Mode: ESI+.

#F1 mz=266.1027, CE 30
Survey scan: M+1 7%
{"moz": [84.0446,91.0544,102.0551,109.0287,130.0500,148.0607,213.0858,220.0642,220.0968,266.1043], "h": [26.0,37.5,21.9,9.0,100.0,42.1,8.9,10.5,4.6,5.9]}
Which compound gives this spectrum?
[M+H]+ of N-Phenylacetylglutamic acid (C13H15NO5); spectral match. O=C(O)CCC(NC(=O)Cc1ccccc1)C(=O)O. Belongs to Carboxylic acids and derivatives. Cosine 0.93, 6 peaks. Retention time: 390 s.
Peaks: m/z 266.1043 C13H16NO5+ precursor; m/z 220.0968 C12H14NO3+; m/z 148.0607 C5H10NO4+ (*NC(CCC(=O)O)C(=O)O); m/z 130.0500 C5H8NO3+; m/z 102.0551 C4H8NO2+; m/z 91.0544 C7H7+ benzyl/tropylium; m/z 84.0446 C4H6NO+

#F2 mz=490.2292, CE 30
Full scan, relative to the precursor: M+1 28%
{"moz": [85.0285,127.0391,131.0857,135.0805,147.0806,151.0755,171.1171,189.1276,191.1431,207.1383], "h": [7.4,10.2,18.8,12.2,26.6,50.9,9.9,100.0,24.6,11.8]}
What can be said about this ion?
Likely formula C22H32O11 ([M+NH4]+, ion C22H36NO11+). Retention time: 390 s.
Peaks: m/z 207.1383 C13H19O2+; m/z 191.1431 C13H19O+; m/z 189.1276 C13H17O+; m/z 171.1171 C13H15+; m/z 151.0755 C9H11O2+; m/z 147.0806 C10H11O+; m/z 135.0805 C9H11O+; m/z 131.0857 C10H11+; m/z 127.0391 C6H7O3+; m/z 85.0285 C4H5O2+

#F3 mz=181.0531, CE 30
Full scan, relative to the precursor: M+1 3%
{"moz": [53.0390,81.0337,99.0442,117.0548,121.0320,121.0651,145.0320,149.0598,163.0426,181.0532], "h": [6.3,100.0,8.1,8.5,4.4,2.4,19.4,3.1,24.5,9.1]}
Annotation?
Likely formula C6H12O4S ([M+H]+, ion C6H13O4S+). Retention time: 391 s.
Candidates for C6H12O4S [M+H]+, with the chance of each: C[S+]([O-])CCC(O)CC(=O)O (in silico) (22%); 4-hydroxy-5-methylsulfinylpentanoic acid, CS(=O)CC(O)CCC(=O)O (3%); other (75%)
Peaks: m/z 181.0532 C6H13O4S+ precursor; m/z 163.0426 C6H11O3S+; m/z 145.0320 C6H9O2S+; m/z 121.0320 C4H9O2S+; m/z 117.0548 C5H9O3+; m/z 99.0442 C5H7O2+; m/z 81.0337 C5H5O+; m/z 53.0390 C4H5+

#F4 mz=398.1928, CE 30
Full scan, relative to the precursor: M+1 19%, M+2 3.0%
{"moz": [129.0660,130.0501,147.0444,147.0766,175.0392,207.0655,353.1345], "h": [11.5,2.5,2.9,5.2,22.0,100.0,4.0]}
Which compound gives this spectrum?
Likely formula C18H24N2O7 ([M+NH4]+, ion C18H28N3O7+). Class: Carboxylic acids and derivatives. Retention time: 392 s.
Candidates for C18H24N2O7 [M+NH4]+, with the chance of each: CCOc1c(OC)cc(C=CC(=O)NC(CCC(N)=O)C(=O)O)cc1OC (in silico) (13%); other (87%)
Peaks: m/z 207.0655 C11H11O4+; m/z 175.0392 C10H7O3+; m/z 147.0766 C5H11N2O3+; m/z 129.0660 C5H9N2O2+

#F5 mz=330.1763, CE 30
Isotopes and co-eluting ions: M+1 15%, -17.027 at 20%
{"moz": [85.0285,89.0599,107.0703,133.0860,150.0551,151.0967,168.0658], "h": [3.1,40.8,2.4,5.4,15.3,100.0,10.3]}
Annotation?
Composition C12H28NO9+; not identified further. Class: Organooxygen compounds. Retention time: 393 s.
Peaks: m/z 168.0658 C8H10NO3+; m/z 151.0967 C6H15O4+; m/z 150.0551 C8H8NO2+; m/z 133.0860 C6H13O3+; m/z 89.0599 C4H9O2+

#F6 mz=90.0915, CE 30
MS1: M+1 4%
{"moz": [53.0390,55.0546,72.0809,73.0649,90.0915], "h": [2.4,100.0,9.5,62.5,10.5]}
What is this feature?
Composition C4H12NO+; not identified further. Retention time: 393 s.
Candidates for C4H11NO [M+H]+, with the chance of each: 4-Amino-1-butanol, NCCCCO (12%); other (88%)
Peaks: m/z 90.0915 C4H12NO+ precursor; m/z 73.0649 C4H9O+; m/z 72.0809 C4H10N+; m/z 55.0546 C4H7+

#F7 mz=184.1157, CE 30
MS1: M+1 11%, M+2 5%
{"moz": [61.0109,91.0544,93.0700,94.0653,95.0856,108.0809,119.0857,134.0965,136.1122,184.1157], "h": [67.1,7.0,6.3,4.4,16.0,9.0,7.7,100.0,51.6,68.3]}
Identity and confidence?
Composition C10H18NS+; not identified further. Retention time: 394 s.
Peaks: m/z 184.1157 C10H18NS+ precursor; m/z 136.1122 C9H14N+; m/z 134.0965 C9H12N+; m/z 119.0857 C9H11+; m/z 108.0809 C7H10N+; m/z 95.0856 C7H11+; m/z 94.0653 C6H8N+; m/z 93.0700 C7H9+; m/z 91.0544 C7H7+; m/z 61.0109 C2H5S+

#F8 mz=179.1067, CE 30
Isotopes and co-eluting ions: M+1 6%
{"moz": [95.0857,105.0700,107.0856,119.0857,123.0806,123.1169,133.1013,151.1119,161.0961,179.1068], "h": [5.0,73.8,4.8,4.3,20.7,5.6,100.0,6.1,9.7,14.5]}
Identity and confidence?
Composition C11H15O2+; not identified further. Possibly formed in the source. Retention time: 395 s.
Peaks: m/z 179.1068 C11H15O2+ precursor; m/z 161.0961 C11H13O+; m/z 151.1119 C10H15O+; m/z 133.1013 C10H13+; m/z 123.1169 C9H15+; m/z 123.0806 C8H11O+; m/z 119.0857 C9H11+; m/z 107.0856 C8H11+; m/z 105.0700 C8H9+; m/z 95.0857 C7H11+

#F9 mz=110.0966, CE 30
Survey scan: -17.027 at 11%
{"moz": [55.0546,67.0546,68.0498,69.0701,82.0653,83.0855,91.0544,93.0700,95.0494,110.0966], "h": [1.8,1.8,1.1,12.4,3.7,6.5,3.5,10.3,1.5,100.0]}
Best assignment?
Composition C7H12N+; not identified further. Class: Organonitrogen compounds. Retention time: 395 s.
Peaks: m/z 110.0966 C7H12N+ precursor; m/z 93.0700 C7H9+; m/z 83.0855 C6H11+; m/z 82.0653 C5H8N+; m/z 69.0701 C5H9+; m/z 68.0498 C4H6N+; m/z 67.0546 C5H7+; m/z 55.0546 C4H7+

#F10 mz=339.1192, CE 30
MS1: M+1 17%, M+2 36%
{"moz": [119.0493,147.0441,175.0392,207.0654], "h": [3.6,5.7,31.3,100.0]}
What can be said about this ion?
Likely formula C15H18N2O7 ([M+H]+, ion C15H19N2O7+). Retention time: 396 s.
Candidates for C15H18N2O7 [M+H]+, with the chance of each: COc1cc(C=CC(=O)NC(CC(N)=O)C(=O)O)cc(OC)c1O (in silico) (17%); other (83%)
Peaks: m/z 207.0654 C11H11O4+; m/z 175.0392 C10H7O3+; m/z 147.0441 C9H7O2+

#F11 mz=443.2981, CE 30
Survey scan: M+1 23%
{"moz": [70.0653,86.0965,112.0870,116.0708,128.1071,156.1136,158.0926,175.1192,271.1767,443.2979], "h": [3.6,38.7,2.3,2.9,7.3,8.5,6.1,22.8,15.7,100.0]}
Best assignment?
Likely formula C20H38N6O5 ([M+H]+, ion C20H39N6O5+). Retention time: 396 s.
Candidates for C20H38N6O5 [M+H]+, with the chance of each: Leupeptin acid, CC(=O)NC(CC(C)C)C(=O)NC(CC(C)C)C(=O)NC(CCCN=C(N)N)C(=O)O (30%); other (70%)
Peaks: m/z 443.2979 C20H39N6O5+ precursor; m/z 271.1767 C12H23N4O3+; m/z 175.1192 C6H15N4O2+; m/z 158.0926 C6H12N3O2+; m/z 156.1136 C7H14N3O+; m/z 128.1071 C7H14NO+; m/z 116.0708 C5H10NO2+; m/z 112.0870 C5H10N3+; m/z 86.0965 C5H12N+; m/z 70.0653 C4H8N+

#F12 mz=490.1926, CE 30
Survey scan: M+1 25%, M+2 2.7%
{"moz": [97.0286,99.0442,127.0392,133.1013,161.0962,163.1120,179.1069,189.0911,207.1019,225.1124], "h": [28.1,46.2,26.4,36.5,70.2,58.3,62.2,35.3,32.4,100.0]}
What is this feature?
Likely formula C21H28O12 ([M+NH4]+, ion C21H32NO12+). Retention time: 397 s.
Peaks: m/z 225.1124 C12H17O4+; m/z 207.1019 C12H15O3+; m/z 189.0911 C12H13O2+; m/z 179.1069 C11H15O2+; m/z 163.1120 C11H15O+; m/z 161.0962 C11H13O+; m/z 133.1013 C10H13+; m/z 127.0392 C6H7O3+; m/z 99.0442 C5H7O2+; m/z 97.0286 C5H5O2+

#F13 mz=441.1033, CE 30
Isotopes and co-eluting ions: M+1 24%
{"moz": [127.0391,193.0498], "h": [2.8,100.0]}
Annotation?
Likely formula C19H20O12 ([M+H]+, ion C19H21O12+). Retention time: 398 s.
Peaks: m/z 193.0498 C10H9O4+

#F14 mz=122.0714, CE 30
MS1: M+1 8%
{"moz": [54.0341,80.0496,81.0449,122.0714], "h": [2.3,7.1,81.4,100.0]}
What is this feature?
Composition C6H8N3+; not identified further. Retention time: 398 s.
Peaks: m/z 122.0714 C6H8N3+ precursor; m/z 81.0449 C4H5N2+; m/z 80.0496 C5H6N+

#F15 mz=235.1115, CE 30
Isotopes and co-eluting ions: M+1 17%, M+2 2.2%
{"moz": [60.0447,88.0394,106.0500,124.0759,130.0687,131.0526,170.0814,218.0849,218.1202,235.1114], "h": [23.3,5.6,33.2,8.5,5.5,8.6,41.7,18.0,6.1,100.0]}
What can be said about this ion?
Likely formula C9H18N2O3S ([M+H]+, ion C9H19N2O3S+). Class: Carboxylic acids and derivatives. Retention time: 398 s.
Peaks: m/z 235.1114 C9H19N2O3S+ precursor; m/z 218.0849 C9H16NO3S+; m/z 170.0814 C8H12NO3+; m/z 131.0526 C6H11OS+; m/z 130.0687 C6H12NS+; m/z 124.0759 C7H10NO+; m/z 106.0500 C3H8NO3+; m/z 88.0394 C3H6NO2+; m/z 60.0447 C2H6NO+

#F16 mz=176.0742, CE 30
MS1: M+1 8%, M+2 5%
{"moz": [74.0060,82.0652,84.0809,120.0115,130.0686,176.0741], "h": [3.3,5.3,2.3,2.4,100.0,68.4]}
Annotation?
Composition C7H14NO2S+; not identified further. Class: Carboxylic acids and derivatives. Retention time: 398 s.
Candidates for C7H13NO2S [M+H]+, with the chance of each: CSNC(CC1CC1)C(=O)O (in silico) (14%); CSNC1CC(C)(C)OC1=O (in silico) (4%); other (82%)
Peaks: m/z 176.0741 C7H14NO2S+ precursor; m/z 130.0686 C6H12NS+; m/z 82.0652 C5H8N+

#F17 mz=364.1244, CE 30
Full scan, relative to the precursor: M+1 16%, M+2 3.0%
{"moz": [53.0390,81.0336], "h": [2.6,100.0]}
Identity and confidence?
Composition C14H22NO10+; not identified further. Class: Organooxygen compounds. Retention time: 399 s.
Peaks: m/z 81.0336 C5H5O+

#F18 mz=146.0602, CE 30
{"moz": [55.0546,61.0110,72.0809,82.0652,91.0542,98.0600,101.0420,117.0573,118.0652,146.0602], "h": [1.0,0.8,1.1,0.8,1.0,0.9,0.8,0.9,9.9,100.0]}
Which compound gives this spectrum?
Composition C9H8NO+; not identified further. Retention time: 399 s.
Peaks: m/z 146.0602 C9H8NO+ precursor; m/z 118.0652 C8H8N+; m/z 91.0542 C7H7+

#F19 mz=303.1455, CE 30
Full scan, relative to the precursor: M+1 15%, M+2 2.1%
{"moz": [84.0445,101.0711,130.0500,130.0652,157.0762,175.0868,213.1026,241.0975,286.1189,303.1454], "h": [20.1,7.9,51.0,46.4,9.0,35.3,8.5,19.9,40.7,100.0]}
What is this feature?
Composition C15H19N4O3+; not identified further. Class: Carboxylic acids and derivatives. Retention time: 399 s.
Peaks: m/z 303.1454 C15H19N4O3+ precursor; m/z 286.1189 C15H16N3O3+; m/z 241.0975 C14H13N2O2+; m/z 213.1026 C13H13N2O+; m/z 175.0868 C10H11N2O+; m/z 157.0762 C10H9N2+; m/z 130.0652 C9H8N+; m/z 130.0500 C5H8NO3+; m/z 101.0711 C4H9N2O+; m/z 84.0445 C4H6NO+

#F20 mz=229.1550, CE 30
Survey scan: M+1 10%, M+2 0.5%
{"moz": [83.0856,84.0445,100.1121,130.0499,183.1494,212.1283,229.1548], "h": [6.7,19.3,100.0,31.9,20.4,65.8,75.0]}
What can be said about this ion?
Likely formula C11H20N2O3 ([M+H]+, ion C11H21N2O3+). Class: Carboxylic acids and derivatives. Retention time: 400 s.
Candidates for C11H20N2O3 [M+H]+, with the chance of each: 2-amino-5-(cyclohexylamino)-5-oxopentanoic acid, NC(CCC(=O)NC1CCCCC1)C(=O)O (49%); other (51%)
Peaks: m/z 229.1548 C11H21N2O3+ precursor; m/z 212.1283 C11H18NO3+; m/z 183.1494 C10H19N2O+; m/z 130.0499 C5H8NO3+; m/z 100.1121 C6H14N+; m/z 84.0445 C4H6NO+; m/z 83.0856 C6H11+

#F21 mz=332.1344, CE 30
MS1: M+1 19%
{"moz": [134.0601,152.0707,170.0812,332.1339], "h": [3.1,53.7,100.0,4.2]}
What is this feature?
Likely formula C14H21NO8 ([M+H]+, ion C14H22NO8+). Class: Pyridines and derivatives. Retention time: 400 s.
Candidates for C14H21NO8 [M+H]+, with the chance of each: Pyridoxine + O-Hex, Cc1ncc(COC2OC(CO)C(O)C(O)C2O)c(CO)c1O (16%); Cc1ncc(CO)c(CO)c1OC1OC(CO)C(O)C(O)C1O (in silico) (5%); other (79%)
Peaks: m/z 332.1339 C14H22NO8+ precursor; m/z 170.0812 C8H12NO3+; m/z 152.0707 C8H10NO2+

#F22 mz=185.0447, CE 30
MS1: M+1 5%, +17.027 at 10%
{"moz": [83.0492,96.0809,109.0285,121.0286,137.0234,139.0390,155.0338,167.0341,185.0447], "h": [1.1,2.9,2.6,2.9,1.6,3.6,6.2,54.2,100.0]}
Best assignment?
Likely formula C8H8O5 ([M+H]+, ion C8H9O5+). Retention time: 400 s.
Peaks: m/z 185.0447 C8H9O5+ precursor; m/z 167.0341 C8H7O4+; m/z 155.0338 C7H7O4+; m/z 139.0390 C7H7O3+; m/z 121.0286 C7H5O2+; m/z 109.0285 C6H5O2+

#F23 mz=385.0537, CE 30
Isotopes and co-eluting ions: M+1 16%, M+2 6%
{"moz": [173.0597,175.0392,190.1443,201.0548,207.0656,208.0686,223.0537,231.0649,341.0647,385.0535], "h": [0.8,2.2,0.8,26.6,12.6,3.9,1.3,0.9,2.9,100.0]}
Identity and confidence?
Likely formula C14H18O10 ([M+K]+, ion C14H18KO10+). Class: Organooxygen compounds. This ion alone may not settle the call. Retention time: 400 s.
Peaks: m/z 385.0535 C14H18KO10+ precursor; m/z 341.0647 C13H18KO8+; m/z 207.0656 C11H11O4+; m/z 201.0548 C12H9O3+; m/z 175.0392 C10H7O3+

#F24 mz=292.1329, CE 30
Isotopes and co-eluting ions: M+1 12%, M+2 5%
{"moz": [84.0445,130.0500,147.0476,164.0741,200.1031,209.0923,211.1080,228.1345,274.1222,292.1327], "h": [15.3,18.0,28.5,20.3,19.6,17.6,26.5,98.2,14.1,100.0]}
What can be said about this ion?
Likely formula C11H21N3O4S ([M+H]+, ion C11H22N3O4S+). Class: Carboxylic acids and derivatives. Retention time: 402 s.
Peaks: m/z 292.1327 C11H22N3O4S+ precursor; m/z 274.1222 C11H20N3O3S+; m/z 228.1345 C10H18N3O3+; m/z 211.1080 C10H15N2O3+; m/z 209.0923 C10H13N2O3+; m/z 200.1031 C8H14N3O3+; m/z 164.0741 C6H14NO2S+; m/z 147.0476 C6H11O2S+; m/z 130.0500 C5H8NO3+; m/z 84.0445 C4H6NO+

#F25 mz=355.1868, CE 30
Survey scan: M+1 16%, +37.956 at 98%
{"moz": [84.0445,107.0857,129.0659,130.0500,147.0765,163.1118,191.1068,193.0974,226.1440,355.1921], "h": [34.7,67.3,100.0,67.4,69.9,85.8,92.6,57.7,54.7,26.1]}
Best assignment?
Likely formula C17H26N2O6 ([M+H]+, ion C17H27N2O6+). Class: Carboxylic acids and derivatives. Retention time: 403 s.
Peaks: m/z 226.1440 C12H20NO3+; m/z 193.0974 C10H13N2O2+; m/z 191.1068 C12H15O2+; m/z 163.1118 C11H15O+; m/z 147.0765 C5H11N2O3+; m/z 130.0500 C5H8NO3+; m/z 129.0659 C5H9N2O2+; m/z 107.0857 C8H11+; m/z 84.0445 C4H6NO+

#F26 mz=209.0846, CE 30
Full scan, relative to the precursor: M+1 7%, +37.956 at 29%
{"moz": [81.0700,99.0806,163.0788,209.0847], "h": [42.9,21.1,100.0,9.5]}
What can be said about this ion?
Likely formula C8H16O4S ([M+H]+, ion C8H17O4S+). Retention time: 403 s.
Candidates for C8H16O4S [M+H]+, with the chance of each: C[S+]([O-])CCCCCC(O)C(=O)O (in silico) (15%); CS(=O)CCCCC(C)(O)C(=O)O (in silico) (3%); other (82%)
Peaks: m/z 209.0847 C8H17O4S+ precursor; m/z 163.0788 C7H15O2S+; m/z 99.0806 C6H11O+; m/z 81.0700 C6H9+

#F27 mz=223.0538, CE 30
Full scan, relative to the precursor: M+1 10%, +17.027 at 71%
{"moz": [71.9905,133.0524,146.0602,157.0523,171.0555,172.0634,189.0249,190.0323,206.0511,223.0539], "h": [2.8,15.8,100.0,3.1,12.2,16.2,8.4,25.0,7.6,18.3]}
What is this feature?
Composition C10H11N2O2S+; not identified further. Class: Indoles and derivatives. Retention time: 404 s.
Peaks: m/z 223.0539 C10H11N2O2S+ precursor; m/z 172.0634 C10H8N2O+•; m/z 171.0555 C10H7N2O+; m/z 146.0602 C9H8NO+; m/z 133.0524 C8H7NO+•

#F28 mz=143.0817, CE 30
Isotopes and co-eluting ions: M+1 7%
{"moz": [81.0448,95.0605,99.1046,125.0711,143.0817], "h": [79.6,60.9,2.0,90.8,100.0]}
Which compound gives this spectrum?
Likely formula C6H10N2O2 ([M+H]+, ion C6H11N2O2+). Retention time: 404 s.
Peaks: m/z 143.0817 C6H11N2O2+ precursor; m/z 125.0711 C6H9N2O+; m/z 95.0605 C5H7N2+; m/z 81.0448 C4H5N2+

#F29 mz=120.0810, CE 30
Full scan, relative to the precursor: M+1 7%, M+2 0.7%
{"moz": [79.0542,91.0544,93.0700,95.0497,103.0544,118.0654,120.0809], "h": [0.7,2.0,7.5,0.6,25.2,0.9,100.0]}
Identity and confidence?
Composition C8H10N+; not identified further. Possibly formed in the source. Retention time: 405 s.
Peaks: m/z 120.0809 C8H10N+ precursor; m/z 103.0544 C8H7+; m/z 93.0700 C7H9+; m/z 91.0544 C7H7+

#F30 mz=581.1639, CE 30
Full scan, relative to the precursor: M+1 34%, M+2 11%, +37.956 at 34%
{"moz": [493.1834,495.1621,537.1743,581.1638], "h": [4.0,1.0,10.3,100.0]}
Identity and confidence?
Likely formula C25H34O13 ([M+K]+, ion C25H34KO13+). This ion alone may not settle the call. Retention time: 407 s.
Peaks: m/z 581.1638 C25H34KO13+ precursor; m/z 537.1743 C24H34KO11+; m/z 495.1621 C22H32KO10+; m/z 493.1834 C23H34KO9+

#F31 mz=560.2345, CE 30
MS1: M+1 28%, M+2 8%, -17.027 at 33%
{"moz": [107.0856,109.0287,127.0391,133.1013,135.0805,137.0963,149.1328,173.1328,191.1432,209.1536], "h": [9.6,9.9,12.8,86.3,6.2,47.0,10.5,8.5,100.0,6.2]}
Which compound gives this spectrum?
Likely formula C25H34O13 ([M+NH4]+, ion C25H38NO13+). Retention time: 407 s.
Candidates for C25H34O13 [M+NH4]+, with the chance of each: CC1=CC(=O)CC(C)(C)C1C=CC(C)OC1OC(COC(=O)CC(=O)O)C(O)C(OC(=O)CC(=O)O)C1O (in silico) (11%); other (89%)
Peaks: m/z 209.1536 C13H21O2+; m/z 191.1432 C13H19O+; m/z 173.1328 C13H17+; m/z 149.1328 C11H17+; m/z 137.0963 C9H13O+; m/z 135.0805 C9H11O+; m/z 133.1013 C10H13+; m/z 127.0391 C6H7O3+; m/z 109.0287 C6H5O2+; m/z 107.0856 C8H11+

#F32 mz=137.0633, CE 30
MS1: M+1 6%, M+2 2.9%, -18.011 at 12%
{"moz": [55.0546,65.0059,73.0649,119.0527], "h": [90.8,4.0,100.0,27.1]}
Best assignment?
Likely formula C5H12O2S ([M+H]+, ion C5H13O2S+). Retention time: 408 s.
Peaks: m/z 119.0527 C5H11OS+; m/z 73.0649 C4H9O+; m/z 55.0546 C4H7+

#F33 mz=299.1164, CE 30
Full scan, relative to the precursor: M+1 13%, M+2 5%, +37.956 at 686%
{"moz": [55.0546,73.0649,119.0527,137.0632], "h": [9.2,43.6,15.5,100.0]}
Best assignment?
Likely formula C11H22O7S ([M+H]+, ion C11H23O7S+). Retention time: 408 s.
Peaks: m/z 137.0632 C5H13O2S+; m/z 119.0527 C5H11OS+; m/z 73.0649 C4H9O+; m/z 55.0546 C4H7+

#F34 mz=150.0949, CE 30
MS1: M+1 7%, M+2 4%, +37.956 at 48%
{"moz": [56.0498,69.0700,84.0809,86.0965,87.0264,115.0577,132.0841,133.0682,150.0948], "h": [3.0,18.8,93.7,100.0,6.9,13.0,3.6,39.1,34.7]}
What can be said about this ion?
Likely formula C6H15NOS ([M+H]+, ion C6H16NOS+). Retention time: 420 s.
Candidates for C6H15NOS [M+H]+, with the chance of each: 5-methylsulfinylpentan-1-amine, CS(=O)CCCCCN (32%); other (68%)
Peaks: m/z 150.0948 C6H16NOS+ precursor; m/z 133.0682 C6H13OS+; m/z 115.0577 C6H11S+; m/z 87.0264 C4H7S+; m/z 86.0965 C5H12N+; m/z 84.0809 C5H10N+; m/z 69.0700 C5H9+

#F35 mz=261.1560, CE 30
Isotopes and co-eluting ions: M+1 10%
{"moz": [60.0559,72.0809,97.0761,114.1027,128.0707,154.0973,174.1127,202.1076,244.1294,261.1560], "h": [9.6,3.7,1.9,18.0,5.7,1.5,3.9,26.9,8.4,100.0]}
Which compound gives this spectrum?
Likely formula C10H20N4O4 ([M+H]+, ion C10H21N4O4+). Retention time: 422 s.
Candidates for C10H20N4O4 [M+H]+, with the chance of each: N=C(N)NCCCCNC(CCC(=O)O)C(=O)O (24%); other (76%)
Peaks: m/z 261.1560 C10H21N4O4+ precursor; m/z 244.1294 C10H18N3O4+; m/z 202.1076 C9H16NO4+; m/z 174.1127 C8H16NO3+; m/z 154.0973 C7H12N3O+; m/z 128.0707 C6H10NO2+; m/z 114.1027 C5H12N3+; m/z 97.0761 C5H9N2+; m/z 72.0809 C4H10N+

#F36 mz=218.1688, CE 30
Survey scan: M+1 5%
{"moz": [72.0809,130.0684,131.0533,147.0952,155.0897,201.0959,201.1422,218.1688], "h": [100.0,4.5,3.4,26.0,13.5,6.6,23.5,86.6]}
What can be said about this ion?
Formula C10H23N3S ([M+H]+), rings plus double bonds: 1. No structure assigned. Retention time: 423 s.
Peaks: m/z 218.1688 C10H24N3S+ precursor; m/z 201.1422 C10H21N2S+; m/z 147.0952 C6H15N2S+; m/z 130.0684 C6H12NS+; m/z 72.0809 C4H10N+

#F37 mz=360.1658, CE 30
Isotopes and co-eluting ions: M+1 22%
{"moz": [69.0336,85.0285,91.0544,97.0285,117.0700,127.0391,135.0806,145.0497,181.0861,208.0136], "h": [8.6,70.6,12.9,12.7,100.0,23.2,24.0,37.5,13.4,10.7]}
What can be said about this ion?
Likely formula C16H22O8 ([M+NH4]+, ion C16H26NO8+). Retention time: 423 s.
Peaks: m/z 181.0861 C10H13O3+; m/z 145.0497 C6H9O4+; m/z 135.0806 C9H11O+; m/z 127.0391 C6H7O3+; m/z 117.0700 C9H9+; m/z 97.0285 C5H5O2+; m/z 91.0544 C7H7+; m/z 85.0285 C4H5O2+; m/z 69.0336 C4H5O+

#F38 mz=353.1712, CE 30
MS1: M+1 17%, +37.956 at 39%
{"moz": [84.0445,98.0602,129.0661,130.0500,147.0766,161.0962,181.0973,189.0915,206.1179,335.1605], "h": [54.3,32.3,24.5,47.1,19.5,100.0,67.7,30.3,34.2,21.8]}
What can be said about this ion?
Likely formula C17H24N2O6 ([M+H]+, ion C17H25N2O6+). Class: Carboxylic acids and derivatives. Retention time: 424 s.
Peaks: m/z 335.1605 C17H23N2O5+; m/z 206.1179 C12H16NO2+; m/z 189.0915 C12H13O2+; m/z 181.0973 C9H13N2O2+; m/z 161.0962 C11H13O+; m/z 147.0766 C5H11N2O3+; m/z 130.0500 C5H8NO3+; m/z 129.0661 C5H9N2O2+; m/z 98.0602 C5H8NO+; m/z 84.0445 C4H6NO+

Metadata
Sample origin: Arabidopsis thaliana
Instrument: Thermo Q Exactive HF hybrid Orbitrap
Material: plant tissue
Method: HILIC amide, positive mode
Data set: Arabidopsis Nit1 knockout metabolomics
Accession: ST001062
